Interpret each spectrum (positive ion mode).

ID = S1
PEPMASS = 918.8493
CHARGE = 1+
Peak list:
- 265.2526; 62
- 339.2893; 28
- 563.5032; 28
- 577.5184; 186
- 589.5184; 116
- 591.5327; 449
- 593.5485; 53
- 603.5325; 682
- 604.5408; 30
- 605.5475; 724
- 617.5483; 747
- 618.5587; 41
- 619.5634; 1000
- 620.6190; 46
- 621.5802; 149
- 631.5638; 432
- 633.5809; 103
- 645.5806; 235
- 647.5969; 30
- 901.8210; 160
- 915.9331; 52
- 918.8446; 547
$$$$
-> triacylglycerol; TG 55:2; C58H108O6; [M+NH4]+. Sum composition; the individual chains are not resolved. RT 10.8 min.
Peaks:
  265.2526 C18H33O+
  577.5184 C37H69O4+
  589.5184 C38H69O4+
  591.5327 C38H71O4+
  593.5485 C38H73O4+
  603.5325 C39H71O4+
  605.5475 C39H73O4+
  617.5483 C40H73O4+
  619.5634 C40H75O4+
  621.5802 C40H77O4+
  631.5638 C41H75O4+
  633.5809 C41H77O4+
  645.5806 C42H77O4+
  901.8210 C58H109O6+
  918.8446 precursor

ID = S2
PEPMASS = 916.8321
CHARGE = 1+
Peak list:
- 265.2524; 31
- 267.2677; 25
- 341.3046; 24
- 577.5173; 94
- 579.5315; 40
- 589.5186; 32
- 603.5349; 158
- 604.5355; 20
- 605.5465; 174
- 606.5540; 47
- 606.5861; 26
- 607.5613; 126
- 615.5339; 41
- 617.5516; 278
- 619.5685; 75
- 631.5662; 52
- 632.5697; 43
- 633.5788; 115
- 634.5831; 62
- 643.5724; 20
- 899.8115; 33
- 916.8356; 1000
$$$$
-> Level 3: TG 55:3 | C58H106O6 | [M+NH4]+. Sum composition; the individual chains are not resolved. RT 10.9 min.
Peaks:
  265.2524 C18H33O+
  267.2677 C18H35O+
  341.3046 C21H41O3+
  577.5173 C37H69O4+
  579.5315 C37H71O4+
  589.5186 C38H69O4+
  603.5349 C39H71O4+
  605.5465 C39H73O4+
  606.5861 C39H76NO3+
  615.5339 C40H71O4+
  617.5516 C40H73O4+
  619.5685 C40H75O4+
  631.5662 C41H75O4+
  633.5788 C41H77O4+
  899.8115 C58H107O6+
  916.8356 precursor

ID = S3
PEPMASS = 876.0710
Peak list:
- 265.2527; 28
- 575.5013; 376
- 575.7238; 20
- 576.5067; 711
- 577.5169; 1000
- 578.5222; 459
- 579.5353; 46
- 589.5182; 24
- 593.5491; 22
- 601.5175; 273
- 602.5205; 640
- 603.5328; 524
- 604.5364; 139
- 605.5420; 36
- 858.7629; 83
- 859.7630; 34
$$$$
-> Not annotated. RT 10.7 min.

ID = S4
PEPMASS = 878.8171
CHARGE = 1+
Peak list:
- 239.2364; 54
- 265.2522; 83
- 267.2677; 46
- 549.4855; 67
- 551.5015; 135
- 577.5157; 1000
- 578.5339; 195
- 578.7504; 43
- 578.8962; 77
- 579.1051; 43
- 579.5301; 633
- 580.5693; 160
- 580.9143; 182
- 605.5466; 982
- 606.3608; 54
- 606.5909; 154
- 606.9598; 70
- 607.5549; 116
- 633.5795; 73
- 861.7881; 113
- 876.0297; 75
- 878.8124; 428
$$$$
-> Lipid: TG 52:1 (C55H104O6, [M+NH4]+). Only the total of carbons and double bonds is known. RT 10.7 min.
Peaks:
  239.2364 C16H31O+
  265.2522 C18H33O+
  267.2677 C18H35O+
  549.4855 C35H65O4+
  551.5015 C35H67O4+
  577.5157 C37H69O4+
  580.5693 C37H74NO3+
  605.5466 C39H73O4+
  633.5795 C41H77O4+
  861.7881 C55H105O6+
  878.8124 precursor

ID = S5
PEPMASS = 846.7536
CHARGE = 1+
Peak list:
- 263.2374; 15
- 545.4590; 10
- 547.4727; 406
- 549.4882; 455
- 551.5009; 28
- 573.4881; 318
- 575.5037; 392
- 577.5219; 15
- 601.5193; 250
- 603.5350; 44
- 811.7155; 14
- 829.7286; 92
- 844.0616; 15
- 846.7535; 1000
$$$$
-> Lipid: TG 50:3 (C53H96O6, [M+NH4]+). Only the total of carbons and double bonds is known. RT 11.3 min.
Peaks:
  547.4727 C35H63O4+
  549.4882 C35H65O4+
  551.5009 C35H67O4+
  573.4881 C37H65O4+
  575.5037 C37H67O4+
  601.5193 C39H69O4+
  603.5350 C39H71O4+
  829.7286 C53H97O6+
  846.7535 precursor

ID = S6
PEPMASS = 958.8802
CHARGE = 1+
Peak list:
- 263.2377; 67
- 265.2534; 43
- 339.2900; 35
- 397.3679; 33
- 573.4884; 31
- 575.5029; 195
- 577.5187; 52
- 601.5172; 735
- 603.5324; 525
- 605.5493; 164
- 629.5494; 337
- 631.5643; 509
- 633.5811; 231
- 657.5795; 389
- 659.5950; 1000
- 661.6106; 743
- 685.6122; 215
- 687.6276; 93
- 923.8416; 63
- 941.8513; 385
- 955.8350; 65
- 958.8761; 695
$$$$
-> triacylglycerol; TG 58:3; C61H112O6; [M+NH4]+. Only the total of carbons and double bonds is known. RT 11.0 min.
Peaks:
  263.2377 C18H31O+
  265.2534 C18H33O+
  575.5029 C37H67O4+
  577.5187 C37H69O4+
  601.5172 C39H69O4+
  603.5324 C39H71O4+
  605.5493 C39H73O4+
  629.5494 C41H73O4+
  631.5643 C41H75O4+
  633.5811 C41H77O4+
  657.5795 C43H77O4+
  659.5950 C43H79O4+
  661.6106 C43H81O4+
  685.6122 C45H81O4+
  687.6276 C45H83O4+
  923.8416 C61H111O5+
  941.8513 C61H113O6+
  958.8761 precursor

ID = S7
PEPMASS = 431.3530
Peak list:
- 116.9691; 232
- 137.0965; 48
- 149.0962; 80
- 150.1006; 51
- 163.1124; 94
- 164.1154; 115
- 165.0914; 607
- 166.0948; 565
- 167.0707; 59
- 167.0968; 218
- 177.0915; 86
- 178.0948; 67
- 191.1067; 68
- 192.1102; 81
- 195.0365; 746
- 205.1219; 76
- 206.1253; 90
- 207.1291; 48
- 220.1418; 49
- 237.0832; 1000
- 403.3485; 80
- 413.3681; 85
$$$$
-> No confident match or formula. RT 11.4 min.

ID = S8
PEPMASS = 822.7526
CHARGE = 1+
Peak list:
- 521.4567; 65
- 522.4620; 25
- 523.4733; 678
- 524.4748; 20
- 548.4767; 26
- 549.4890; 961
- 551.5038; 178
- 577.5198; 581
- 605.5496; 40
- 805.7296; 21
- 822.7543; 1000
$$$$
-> Lipid: TG 48:1 (C51H96O6, [M+NH4]+). RT 11.4 min.
Peaks:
  521.4567 C33H61O4+
  523.4733 C33H63O4+
  549.4890 C35H65O4+
  551.5038 C35H67O4+
  577.5198 C37H69O4+
  605.5496 C39H73O4+
  822.7543 precursor

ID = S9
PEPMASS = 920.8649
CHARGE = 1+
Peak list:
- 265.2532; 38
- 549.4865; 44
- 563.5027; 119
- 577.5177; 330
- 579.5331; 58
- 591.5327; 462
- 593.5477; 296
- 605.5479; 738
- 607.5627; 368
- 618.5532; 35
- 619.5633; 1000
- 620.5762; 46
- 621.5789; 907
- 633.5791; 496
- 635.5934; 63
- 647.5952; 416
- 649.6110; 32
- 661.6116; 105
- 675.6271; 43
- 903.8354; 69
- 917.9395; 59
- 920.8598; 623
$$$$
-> Level 3: TG 55:1 | C58H110O6 | [M+NH4]+. RT 11.0 min.
Peaks:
  549.4865 C35H65O4+
  563.5027 C36H67O4+
  577.5177 C37H69O4+
  579.5331 C37H71O4+
  591.5327 C38H71O4+
  593.5477 C38H73O4+
  605.5479 C39H73O4+
  607.5627 C39H75O4+
  619.5633 C40H75O4+
  621.5789 C40H77O4+
  633.5791 C41H77O4+
  635.5934 C41H79O4+
  647.5952 C42H79O4+
  661.6116 C43H81O4+
  675.6271 C44H83O4+
  903.8354 C58H111O6+
  920.8598 precursor

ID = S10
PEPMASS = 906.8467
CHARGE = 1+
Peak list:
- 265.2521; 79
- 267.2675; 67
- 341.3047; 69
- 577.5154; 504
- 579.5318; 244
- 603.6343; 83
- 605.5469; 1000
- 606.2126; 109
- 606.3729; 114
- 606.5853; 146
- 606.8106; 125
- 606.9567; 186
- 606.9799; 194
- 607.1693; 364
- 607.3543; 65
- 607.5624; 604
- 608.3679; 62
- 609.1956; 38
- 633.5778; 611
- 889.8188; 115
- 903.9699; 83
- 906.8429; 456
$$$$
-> triacylglycerol; TG 54:1; C57H108O6; [M+NH4]+. Only the total of carbons and double bonds is known. RT 10.9 min.
Peaks:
  265.2521 C18H33O+
  267.2675 C18H35O+
  341.3047 C21H41O3+
  577.5154 C37H69O4+
  579.5318 C37H71O4+
  605.5469 C39H73O4+
  606.5853 C39H76NO3+
  607.5624 C39H75O4+
  633.5778 C41H77O4+
  889.8188 C57H109O6+
  906.8429 precursor

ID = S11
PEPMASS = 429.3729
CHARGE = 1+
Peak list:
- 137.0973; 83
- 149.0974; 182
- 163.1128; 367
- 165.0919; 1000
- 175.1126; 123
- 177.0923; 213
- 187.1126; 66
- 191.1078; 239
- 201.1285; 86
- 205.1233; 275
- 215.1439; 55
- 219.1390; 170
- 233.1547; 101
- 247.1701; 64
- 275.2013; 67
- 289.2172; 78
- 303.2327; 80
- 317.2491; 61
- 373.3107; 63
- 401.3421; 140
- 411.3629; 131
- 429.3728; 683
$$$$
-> Composition C29H49O2+; not identified further. RT 11.1 min.
Peaks:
  137.0973 C9H13O+
  149.0974 C10H13O+
  163.1128 C11H15O+
  165.0919 C10H13O2+
  175.1126 C12H15O+
  177.0923 C11H13O2+
  187.1126 C13H15O+
  191.1078 C12H15O2+
  201.1285 C14H17O+
  205.1233 C13H17O2+
  215.1439 C15H19O+
  219.1390 C14H19O2+
  233.1547 C15H21O2+
  247.1701 C16H23O2+
  275.2013 C18H27O2+
  289.2172 C19H29O2+
  303.2327 C20H31O2+
  317.2491 C21H33O2+
  373.3107 C25H41O2+
  401.3421 C27H45O2+
  411.3629 C29H47O+
  429.3728 precursor

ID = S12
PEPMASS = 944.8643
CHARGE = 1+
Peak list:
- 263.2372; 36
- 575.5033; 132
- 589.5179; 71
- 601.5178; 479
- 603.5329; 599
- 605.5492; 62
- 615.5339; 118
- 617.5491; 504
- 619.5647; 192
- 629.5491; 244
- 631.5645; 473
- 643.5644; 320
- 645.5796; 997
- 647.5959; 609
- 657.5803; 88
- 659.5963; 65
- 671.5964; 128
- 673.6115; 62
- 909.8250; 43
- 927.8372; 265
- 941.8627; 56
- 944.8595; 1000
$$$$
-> Lipid: TG 57:3 (C60H110O6, [M+NH4]+). RT 10.9 min.
Peaks:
  575.5033 C37H67O4+
  589.5179 C38H69O4+
  601.5178 C39H69O4+
  603.5329 C39H71O4+
  605.5492 C39H73O4+
  615.5339 C40H71O4+
  617.5491 C40H73O4+
  619.5647 C40H75O4+
  629.5491 C41H73O4+
  631.5645 C41H75O4+
  643.5644 C42H75O4+
  645.5796 C42H77O4+
  647.5959 C42H79O4+
  657.5803 C43H77O4+
  659.5963 C43H79O4+
  671.5964 C44H79O4+
  673.6115 C44H81O4+
  909.8250 C60H109O5+
  927.8372 C60H111O6+
  944.8595 precursor

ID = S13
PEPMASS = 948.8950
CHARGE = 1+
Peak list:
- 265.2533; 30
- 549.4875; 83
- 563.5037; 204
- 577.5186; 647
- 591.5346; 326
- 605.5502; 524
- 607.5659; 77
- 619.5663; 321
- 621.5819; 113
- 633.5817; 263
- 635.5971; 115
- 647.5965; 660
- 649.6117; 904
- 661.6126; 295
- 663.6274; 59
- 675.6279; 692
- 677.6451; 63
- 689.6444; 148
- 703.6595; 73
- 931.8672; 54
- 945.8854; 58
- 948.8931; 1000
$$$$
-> [M+NH4]+ of TG 57:1, C60H114O6 (rule-based lipid annotation). Sum composition; the individual chains are not resolved. RT 11.3 min.
Peaks:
  549.4875 C35H65O4+
  563.5037 C36H67O4+
  577.5186 C37H69O4+
  591.5346 C38H71O4+
  605.5502 C39H73O4+
  607.5659 C39H75O4+
  619.5663 C40H75O4+
  621.5819 C40H77O4+
  633.5817 C41H77O4+
  635.5971 C41H79O4+
  647.5965 C42H79O4+
  649.6117 C42H81O4+
  661.6126 C43H81O4+
  663.6274 C43H83O4+
  675.6279 C44H83O4+
  677.6451 C44H85O4+
  689.6444 C45H85O4+
  703.6595 C46H87O4+
  931.8672 C60H115O6+
  948.8931 precursor

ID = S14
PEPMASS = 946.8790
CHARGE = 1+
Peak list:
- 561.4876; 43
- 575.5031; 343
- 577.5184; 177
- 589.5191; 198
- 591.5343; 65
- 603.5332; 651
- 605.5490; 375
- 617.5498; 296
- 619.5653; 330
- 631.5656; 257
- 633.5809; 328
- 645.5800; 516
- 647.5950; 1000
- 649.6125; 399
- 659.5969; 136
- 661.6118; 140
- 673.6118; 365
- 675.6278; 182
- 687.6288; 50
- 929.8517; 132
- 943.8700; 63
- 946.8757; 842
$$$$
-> triacylglycerol; TG 57:2; C60H112O6; [M+NH4]+. Only the total of carbons and double bonds is known. RT 11.1 min.
Peaks:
  561.4876 C36H65O4+
  575.5031 C37H67O4+
  577.5184 C37H69O4+
  589.5191 C38H69O4+
  591.5343 C38H71O4+
  603.5332 C39H71O4+
  605.5490 C39H73O4+
  617.5498 C40H73O4+
  619.5653 C40H75O4+
  631.5656 C41H75O4+
  633.5809 C41H77O4+
  645.5800 C42H77O4+
  647.5950 C42H79O4+
  649.6125 C42H81O4+
  659.5969 C43H79O4+
  661.6118 C43H81O4+
  673.6118 C44H81O4+
  675.6278 C44H83O4+
  687.6288 C45H83O4+
  929.8517 C60H113O6+
  946.8757 precursor

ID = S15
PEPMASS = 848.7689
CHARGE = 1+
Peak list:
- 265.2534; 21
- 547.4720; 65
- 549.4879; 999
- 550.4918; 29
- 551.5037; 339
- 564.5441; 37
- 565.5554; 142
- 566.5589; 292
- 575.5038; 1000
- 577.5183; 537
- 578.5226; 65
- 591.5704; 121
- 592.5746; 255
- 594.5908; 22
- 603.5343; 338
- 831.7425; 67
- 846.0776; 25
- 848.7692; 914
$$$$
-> Level 3: TG 50:2 | C53H98O6 | [M+NH4]+. RT 11.1 min.
Peaks:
  547.4720 C35H63O4+
  549.4879 C35H65O4+
  551.5037 C35H67O4+
  565.5554 C37H73O3+
  575.5038 C37H67O4+
  577.5183 C37H69O4+
  591.5704 C39H75O3+
  603.5343 C39H71O4+
  831.7425 C53H99O6+
  848.7692 precursor

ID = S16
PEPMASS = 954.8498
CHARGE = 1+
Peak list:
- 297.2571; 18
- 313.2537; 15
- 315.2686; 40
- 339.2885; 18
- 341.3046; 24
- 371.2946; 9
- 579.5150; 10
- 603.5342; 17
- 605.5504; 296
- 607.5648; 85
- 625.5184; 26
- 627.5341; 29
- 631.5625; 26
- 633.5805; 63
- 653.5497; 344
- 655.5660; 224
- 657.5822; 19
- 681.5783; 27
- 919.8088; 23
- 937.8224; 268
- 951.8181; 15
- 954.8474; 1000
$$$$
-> [M+NH4]+ of TG 58:5, C61H108O6 (rule-based lipid annotation). RT 10.7 min.
Peaks:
  297.2571 C22H33+
  313.2537 C22H33O+
  315.2686 C22H35O+
  339.2885 C21H39O3+
  341.3046 C21H41O3+
  603.5342 C39H71O4+
  605.5504 C39H73O4+
  607.5648 C39H75O4+
  625.5184 C41H69O4+
  627.5341 C41H71O4+
  631.5625 C41H75O4+
  633.5805 C41H77O4+
  653.5497 C43H73O4+
  655.5660 C43H75O4+
  657.5822 C43H77O4+
  681.5783 C45H77O4+
  919.8088 C61H107O5+
  937.8224 C61H109O6+
  954.8474 precursor

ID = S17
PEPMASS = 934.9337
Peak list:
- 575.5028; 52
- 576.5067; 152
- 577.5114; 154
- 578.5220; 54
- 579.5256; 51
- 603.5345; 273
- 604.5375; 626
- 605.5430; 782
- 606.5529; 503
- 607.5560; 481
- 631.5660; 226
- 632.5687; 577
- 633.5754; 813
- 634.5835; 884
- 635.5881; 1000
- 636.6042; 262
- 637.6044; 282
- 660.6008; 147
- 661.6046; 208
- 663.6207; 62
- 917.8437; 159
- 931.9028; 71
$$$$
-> No annotation. RT 11.0 min.

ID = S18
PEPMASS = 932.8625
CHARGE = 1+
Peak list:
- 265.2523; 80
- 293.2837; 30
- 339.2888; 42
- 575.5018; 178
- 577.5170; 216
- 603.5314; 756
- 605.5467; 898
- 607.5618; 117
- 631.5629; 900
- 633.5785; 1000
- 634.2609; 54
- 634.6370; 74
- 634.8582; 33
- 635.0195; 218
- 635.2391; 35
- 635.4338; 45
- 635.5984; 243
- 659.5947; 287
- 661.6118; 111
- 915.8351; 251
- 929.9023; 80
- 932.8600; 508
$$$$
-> Lipid: TG 56:2 (C59H110O6, [M+NH4]+). RT 11.0 min.
Peaks:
  265.2523 C18H33O+
  339.2888 C21H39O3+
  575.5018 C37H67O4+
  577.5170 C37H69O4+
  603.5314 C39H71O4+
  605.5467 C39H73O4+
  631.5629 C41H75O4+
  633.5785 C41H77O4+
  635.5984 C41H79O4+
  659.5947 C43H79O4+
  661.6118 C43H81O4+
  915.8351 C59H111O6+
  932.8600 precursor

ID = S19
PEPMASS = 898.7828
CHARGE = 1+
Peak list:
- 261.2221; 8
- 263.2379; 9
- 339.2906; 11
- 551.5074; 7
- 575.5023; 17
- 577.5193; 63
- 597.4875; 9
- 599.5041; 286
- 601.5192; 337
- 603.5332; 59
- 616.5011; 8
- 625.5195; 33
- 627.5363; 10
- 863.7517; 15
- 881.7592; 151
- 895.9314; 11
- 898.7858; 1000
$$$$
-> triacylglycerol; TG 54:5; C57H100O6; [M+NH4]+. RT 11.4 min.
Peaks:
  575.5023 C37H67O4+
  577.5193 C37H69O4+
  599.5041 C39H67O4+
  601.5192 C39H69O4+
  603.5332 C39H71O4+
  625.5195 C41H69O4+
  863.7517 C57H99O5+
  881.7592 C57H101O6+
  898.7858 precursor

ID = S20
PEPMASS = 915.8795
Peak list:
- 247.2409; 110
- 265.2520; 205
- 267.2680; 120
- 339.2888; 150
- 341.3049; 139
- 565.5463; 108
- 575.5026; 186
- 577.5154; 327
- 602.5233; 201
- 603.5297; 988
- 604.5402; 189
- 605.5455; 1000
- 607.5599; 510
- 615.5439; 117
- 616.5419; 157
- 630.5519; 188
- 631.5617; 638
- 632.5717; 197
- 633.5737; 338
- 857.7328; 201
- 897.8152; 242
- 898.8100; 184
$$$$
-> No confident match or formula. RT 10.8 min.

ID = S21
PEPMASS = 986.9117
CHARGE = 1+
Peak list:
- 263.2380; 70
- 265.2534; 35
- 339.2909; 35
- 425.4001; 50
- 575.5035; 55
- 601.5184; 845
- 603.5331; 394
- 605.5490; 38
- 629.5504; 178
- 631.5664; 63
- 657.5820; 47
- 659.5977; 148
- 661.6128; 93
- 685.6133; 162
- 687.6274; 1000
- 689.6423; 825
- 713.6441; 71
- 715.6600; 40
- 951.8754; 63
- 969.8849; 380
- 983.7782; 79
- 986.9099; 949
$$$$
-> [M+NH4]+ of TG 60:3, C63H116O6 (rule-based lipid annotation). Sum composition; the individual chains are not resolved. RT 11.2 min.
Peaks:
  263.2380 C18H31O+
  425.4001 C27H53O3+
  575.5035 C37H67O4+
  601.5184 C39H69O4+
  603.5331 C39H71O4+
  629.5504 C41H73O4+
  631.5664 C41H75O4+
  657.5820 C43H77O4+
  659.5977 C43H79O4+
  661.6128 C43H81O4+
  685.6133 C45H81O4+
  687.6274 C45H83O4+
  689.6423 C45H85O4+
  713.6441 C47H85O4+
  951.8754 C63H115O5+
  969.8849 C63H117O6+
  986.9099 precursor

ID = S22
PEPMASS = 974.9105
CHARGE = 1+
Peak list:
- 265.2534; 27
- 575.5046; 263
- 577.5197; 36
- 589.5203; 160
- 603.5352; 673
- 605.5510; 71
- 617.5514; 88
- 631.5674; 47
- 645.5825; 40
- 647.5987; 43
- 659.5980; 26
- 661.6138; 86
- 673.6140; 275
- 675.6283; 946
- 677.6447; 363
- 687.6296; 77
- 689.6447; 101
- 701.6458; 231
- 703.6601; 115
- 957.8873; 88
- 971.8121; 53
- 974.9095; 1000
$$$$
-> [M+NH4]+ of TG 59:2, C62H116O6 (rule-based lipid annotation). Sum composition; the individual chains are not resolved. RT 11.3 min.
Peaks:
  575.5046 C37H67O4+
  589.5203 C38H69O4+
  603.5352 C39H71O4+
  605.5510 C39H73O4+
  617.5514 C40H73O4+
  631.5674 C41H75O4+
  645.5825 C42H77O4+
  647.5987 C42H79O4+
  661.6138 C43H81O4+
  673.6140 C44H81O4+
  675.6283 C44H83O4+
  677.6447 C44H85O4+
  687.6296 C45H83O4+
  689.6447 C45H85O4+
  701.6458 C46H85O4+
  703.6601 C46H87O4+
  957.8873 C62H117O6+
  974.9095 precursor

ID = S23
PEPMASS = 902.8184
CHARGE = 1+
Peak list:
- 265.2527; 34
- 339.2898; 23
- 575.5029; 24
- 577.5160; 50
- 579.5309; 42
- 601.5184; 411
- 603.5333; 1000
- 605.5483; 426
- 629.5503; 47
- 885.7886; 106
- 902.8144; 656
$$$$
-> Lipid: TG 54:3 (C57H104O6, [M+NH4]+). Only the total of carbons and double bonds is known. RT 10.7 min.
Peaks:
  577.5160 C37H69O4+
  601.5184 C39H69O4+
  603.5333 C39H71O4+
  605.5483 C39H73O4+
  629.5503 C41H73O4+
  885.7886 C57H105O6+
  902.8144 precursor

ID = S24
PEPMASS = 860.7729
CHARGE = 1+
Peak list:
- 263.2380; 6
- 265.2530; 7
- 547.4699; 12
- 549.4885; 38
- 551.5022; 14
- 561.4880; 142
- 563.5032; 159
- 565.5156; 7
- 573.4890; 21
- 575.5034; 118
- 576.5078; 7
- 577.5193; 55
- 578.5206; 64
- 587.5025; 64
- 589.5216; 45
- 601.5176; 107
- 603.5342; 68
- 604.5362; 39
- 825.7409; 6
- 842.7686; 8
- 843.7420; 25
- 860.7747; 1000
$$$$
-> Lipid: TG 51:3 (C54H98O6, [M+NH4]+). RT 11.4 min.
Peaks:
  265.2530 C18H33O+
  547.4699 C35H63O4+
  549.4885 C35H65O4+
  551.5022 C35H67O4+
  561.4880 C36H65O4+
  563.5032 C36H67O4+
  565.5156 C36H69O4+
  573.4890 C37H65O4+
  575.5034 C37H67O4+
  577.5193 C37H69O4+
  587.5025 C38H67O4+
  589.5216 C38H69O4+
  601.5176 C39H69O4+
  603.5342 C39H71O4+
  843.7420 C54H99O6+
  860.7747 precursor

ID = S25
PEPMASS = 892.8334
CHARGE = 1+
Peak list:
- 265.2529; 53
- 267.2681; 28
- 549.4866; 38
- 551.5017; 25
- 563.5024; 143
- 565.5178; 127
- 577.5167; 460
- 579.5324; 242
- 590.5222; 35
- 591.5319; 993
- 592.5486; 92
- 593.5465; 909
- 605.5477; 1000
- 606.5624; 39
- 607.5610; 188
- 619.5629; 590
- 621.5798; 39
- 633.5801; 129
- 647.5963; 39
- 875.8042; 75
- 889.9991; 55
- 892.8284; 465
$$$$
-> [M+NH4]+ of TG 53:1, C56H106O6 (rule-based lipid annotation). RT 10.8 min.
Peaks:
  265.2529 C18H33O+
  563.5024 C36H67O4+
  565.5178 C36H69O4+
  577.5167 C37H69O4+
  579.5324 C37H71O4+
  591.5319 C38H71O4+
  605.5477 C39H73O4+
  619.5629 C40H75O4+
  633.5801 C41H77O4+
  875.8042 C56H107O6+
  892.8284 precursor

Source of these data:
Organism: Homo sapiens
Run details: material: white subcutaneous adipose tissue; method: QTOF positive mode
Project: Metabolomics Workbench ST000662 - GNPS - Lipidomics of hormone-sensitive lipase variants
Tags: Metabolomics Workbench, ST000662, MS analysis
